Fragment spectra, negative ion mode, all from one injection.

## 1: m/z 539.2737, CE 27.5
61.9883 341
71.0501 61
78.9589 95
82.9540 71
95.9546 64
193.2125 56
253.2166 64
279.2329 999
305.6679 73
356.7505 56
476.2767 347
No confident match or formula.

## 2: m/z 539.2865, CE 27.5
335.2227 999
C28H43O10-; most likely C28H44O10 as [M-H]-. No structure assigned. Likely class: Prenol lipids.
Peak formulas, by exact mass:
335.2227 C20H31O4-

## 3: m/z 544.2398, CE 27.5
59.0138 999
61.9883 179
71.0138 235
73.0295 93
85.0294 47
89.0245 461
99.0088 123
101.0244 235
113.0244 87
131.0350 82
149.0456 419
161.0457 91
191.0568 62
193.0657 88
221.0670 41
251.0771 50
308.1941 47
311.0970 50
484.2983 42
Ion formula probably C25H38NO12-.
Peak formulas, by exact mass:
251.0771 C9H15O8-
221.0670 C8H13O7-
193.0657 C14H9O-
191.0568 C7H11O6-
161.0457 C6H9O5-
149.0456 C5H9O5-
131.0350 C5H7O4-
113.0244 C5H5O3-
101.0244 C4H5O3-
99.0088 C4H3O3-
89.0245 C3H5O3-
85.0294 C4H5O2-
73.0295 C3H5O2-
71.0138 C3H3O2-
59.0138 C2H3O2-

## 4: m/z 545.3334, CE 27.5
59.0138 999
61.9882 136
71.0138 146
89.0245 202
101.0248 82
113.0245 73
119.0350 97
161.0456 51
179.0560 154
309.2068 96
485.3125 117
Composition C28H49O10-; not identified further.
Peak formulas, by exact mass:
485.3125 C26H45O8- (C2H4O2 lost)
309.2068 C18H29O4-
179.0560 C6H11O6-
161.0456 C6H9O5-
119.0350 C4H7O4-
113.0245 C5H5O3-
101.0248 C4H5O3-
89.0245 C3H5O3-
71.0138 C3H3O2-
59.0138 C2H3O2-

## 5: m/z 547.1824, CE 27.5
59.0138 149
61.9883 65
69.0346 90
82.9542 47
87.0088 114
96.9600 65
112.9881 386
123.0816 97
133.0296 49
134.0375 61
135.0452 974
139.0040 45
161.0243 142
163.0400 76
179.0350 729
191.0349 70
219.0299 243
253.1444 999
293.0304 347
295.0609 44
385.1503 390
Composition C27H31O12-; not identified further.
Peak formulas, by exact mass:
385.1503 C18H25O9-
295.0609 C17H11O5-
293.0304 C13H9O8-
253.1444 C14H21O4-
219.0299 C11H7O5-
191.0349 C10H7O4-
179.0350 C9H7O4-
163.0400 C9H7O3-
161.0243 C9H5O3-
135.0452 C8H7O2-
133.0296 C8H5O2-
123.0816 C8H11O-
112.9881 C4HO4-
87.0088 C3H3O3-
69.0346 C4H5O-
59.0138 C2H3O2-

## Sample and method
Study organism: Sagittaria trifolia
MS platform: Q Exactive
Study: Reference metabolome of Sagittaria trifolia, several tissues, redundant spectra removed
